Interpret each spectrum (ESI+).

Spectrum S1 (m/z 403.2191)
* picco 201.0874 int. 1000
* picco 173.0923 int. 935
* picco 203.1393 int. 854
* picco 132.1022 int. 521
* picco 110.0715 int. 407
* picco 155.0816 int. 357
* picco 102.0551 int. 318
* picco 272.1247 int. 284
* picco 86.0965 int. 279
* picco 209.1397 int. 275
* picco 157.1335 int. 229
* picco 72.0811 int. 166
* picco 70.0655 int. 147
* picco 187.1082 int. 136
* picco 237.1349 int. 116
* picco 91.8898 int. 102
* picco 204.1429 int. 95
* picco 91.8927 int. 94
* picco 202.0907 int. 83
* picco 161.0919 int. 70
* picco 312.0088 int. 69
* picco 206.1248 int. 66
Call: Likely formula C17H30N4O7 ([M+H]+, ion C17H31N4O7+). Likely class: Polypeptides. Observed at 1.5 min.
Assigned peaks: m/z 272.1247 C11H18N3O5+ | m/z 237.1349 C11H17N4O2+ | m/z 209.1397 C10H17N4O+ | m/z 203.1393 C9H19N2O3+ | m/z 201.0874 C8H13N2O4+ | m/z 187.1082 C8H15N2O3+ | m/z 173.0923 C7H13N2O3+ | m/z 161.0919 C6H13N2O3+ | m/z 157.1335 C8H17N2O+ | m/z 155.0816 C7H11N2O2+ | m/z 132.1022 C6H14NO2+ | m/z 110.0715 C5H8N3+ | m/z 102.0551 C4H8NO2+ | m/z 86.0965 C5H12N+ | m/z 72.0811 C4H10N+ | m/z 70.0655 C4H8N+

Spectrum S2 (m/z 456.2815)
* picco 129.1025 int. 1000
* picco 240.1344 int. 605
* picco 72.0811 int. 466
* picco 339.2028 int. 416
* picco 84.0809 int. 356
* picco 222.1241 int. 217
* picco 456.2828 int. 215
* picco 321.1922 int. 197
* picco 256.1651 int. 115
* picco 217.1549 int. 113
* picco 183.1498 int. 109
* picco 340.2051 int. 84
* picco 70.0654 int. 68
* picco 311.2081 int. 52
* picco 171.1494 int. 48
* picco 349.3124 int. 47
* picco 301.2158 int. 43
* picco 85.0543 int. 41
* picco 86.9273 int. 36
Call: Likely formula C21H37N5O6 ([M+H]+, ion C21H38N5O6+). Likely class: Polypeptides. Observed at 1.7 min.
Ranked candidates: CC(C)C(NC(=O)C(NC(=O)C(CCCCN)NC(=O)C1CCC(=O)N1)C(C)C)C(=O)O as [M+H]+ (in silico), p=16% | CC(C)C(NC(=O)C(NC(=O)C(CCCCN)NC(=O)C(N)CCC(=O)O)C(C)C)C(=O)O as [M+H-H2O]+ (in silico), p=4% | other, p=80%
Assigned peaks: m/z 456.2828 C21H38N5O6+ precursor | m/z 339.2028 C16H27N4O4+ | m/z 321.1922 C16H25N4O3+ | m/z 311.2081 C15H27N4O3+ | m/z 256.1651 C12H22N3O3+ | m/z 240.1344 C11H18N3O3+ | m/z 222.1241 C11H16N3O2+ | m/z 217.1549 C10H21N2O3+ | m/z 183.1498 C10H19N2O+ | m/z 171.1494 C9H19N2O+ | m/z 129.1025 C6H13N2O+ | m/z 84.0809 C5H10N+ | m/z 72.0811 C4H10N+ | m/z 70.0654 C4H8N+

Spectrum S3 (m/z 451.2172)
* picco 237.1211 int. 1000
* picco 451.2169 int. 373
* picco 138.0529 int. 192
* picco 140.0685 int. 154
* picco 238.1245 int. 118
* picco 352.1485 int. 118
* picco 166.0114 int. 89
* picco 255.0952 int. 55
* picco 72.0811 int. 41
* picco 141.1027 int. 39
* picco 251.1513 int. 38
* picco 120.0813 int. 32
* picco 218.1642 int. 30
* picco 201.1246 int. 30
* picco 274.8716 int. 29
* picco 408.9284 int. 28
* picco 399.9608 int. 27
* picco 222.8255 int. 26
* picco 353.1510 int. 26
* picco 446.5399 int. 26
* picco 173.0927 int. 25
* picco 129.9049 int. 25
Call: Likely formula C19H32N4O7 ([M+Na]+, ion C19H32N4NaO7+). Observed at 1.6 min.
Ranked candidates for C19H32N4O7 [M+Na]+: CC(C)C(N)C(=O)NC(CC(=O)O)C(=O)N1CCCC1C(=O)NC(C(=O)O)C(C)C (in silico), p=14% | other, p=86%
Assigned peaks: m/z 451.2169 C19H32N4NaO7+ precursor | m/z 352.1485 C14H23N3NaO6+ (C5H9NO lost) | m/z 255.0952 C9H16N2NaO5+ | m/z 237.1211 C10H18N2NaO3+ | m/z 166.0114 C5H5NNaO4+ | m/z 140.0685 C5H11NNaO2+ | m/z 138.0529 C5H9NNaO2+ | m/z 72.0811 C4H10N+

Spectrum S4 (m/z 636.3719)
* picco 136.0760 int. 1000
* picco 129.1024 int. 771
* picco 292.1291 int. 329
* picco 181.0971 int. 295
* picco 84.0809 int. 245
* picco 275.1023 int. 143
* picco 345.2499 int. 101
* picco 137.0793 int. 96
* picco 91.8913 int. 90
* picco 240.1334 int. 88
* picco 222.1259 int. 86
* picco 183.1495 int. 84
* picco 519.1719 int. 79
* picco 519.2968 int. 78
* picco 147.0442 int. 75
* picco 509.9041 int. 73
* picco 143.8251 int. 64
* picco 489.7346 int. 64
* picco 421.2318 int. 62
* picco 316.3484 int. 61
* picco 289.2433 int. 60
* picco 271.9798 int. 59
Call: Likely formula C30H49N7O8 ([M+H]+, ion C30H50N7O8+). Likely class: Carboxylic acids and derivatives. Observed at 1.5 min.
Ranked candidates for C30H49N7O8 [M+H]+: CC(C)C(NC(=O)C(NC(=O)C(CCCCN)NC(=O)C(CCC(N)=O)NC(=O)C(N)Cc1ccc(O)cc1)C(C)C)C(=O)O (in silico), p=22% | other, p=78%
Assigned peaks: m/z 345.2499 C16H33N4O4+ | m/z 292.1291 C14H18N3O4+ | m/z 275.1023 C14H15N2O4+ | m/z 183.1495 C10H19N2O+ | m/z 181.0971 C9H13N2O2+ | m/z 147.0442 C9H7O2+ | m/z 136.0760 C8H10NO+ | m/z 129.1024 C6H13N2O+ | m/z 84.0809 C5H10N+

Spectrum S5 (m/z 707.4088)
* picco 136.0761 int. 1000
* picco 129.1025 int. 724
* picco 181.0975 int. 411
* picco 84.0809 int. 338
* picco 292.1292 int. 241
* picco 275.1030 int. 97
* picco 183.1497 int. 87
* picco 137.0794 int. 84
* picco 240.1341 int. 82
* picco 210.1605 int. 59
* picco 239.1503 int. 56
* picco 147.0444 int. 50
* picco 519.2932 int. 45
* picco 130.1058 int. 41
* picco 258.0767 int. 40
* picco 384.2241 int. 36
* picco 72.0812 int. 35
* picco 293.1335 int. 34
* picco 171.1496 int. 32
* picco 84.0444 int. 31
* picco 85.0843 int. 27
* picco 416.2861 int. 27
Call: Likely formula C33H54N8O9 ([M+H]+, ion C33H55N8O9+). Likely class: Carboxylic acids and derivatives. Observed at 1.5 min.
Ranked candidates for C33H54N8O9 [M+H]+: CC(NC(=O)C(NC(=O)C(NC(=O)C(CCCCN)NC(=O)C(CCC(N)=O)NC(=O)C(N)Cc1ccc(O)cc1)C(C)C)C(C)C)C(=O)O (in silico), p=19% | other, p=81%
Assigned peaks: m/z 519.2932 C25H39N6O6+ | m/z 292.1292 C14H18N3O4+ | m/z 275.1030 C14H15N2O4+ | m/z 240.1341 C11H18N3O3+ | m/z 239.1503 C11H19N4O2+ | m/z 210.1605 C11H20N3O+ | m/z 183.1497 C10H19N2O+ | m/z 181.0975 C9H13N2O2+ | m/z 147.0444 C9H7O2+ | m/z 136.0761 C8H10NO+ | m/z 129.1025 C6H13N2O+ | m/z 84.0809 C5H10N+

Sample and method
Organism: Homo sapiens
Acquired on: Q Exactive
Study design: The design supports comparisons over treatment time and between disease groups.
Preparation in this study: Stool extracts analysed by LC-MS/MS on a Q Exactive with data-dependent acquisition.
Time: week 2
Clinical group: Crohn's disease
Material: feces
Data set: Untargeted Metabolomics Samples UCSD
Tags: untargeted metabolomics, LCMS
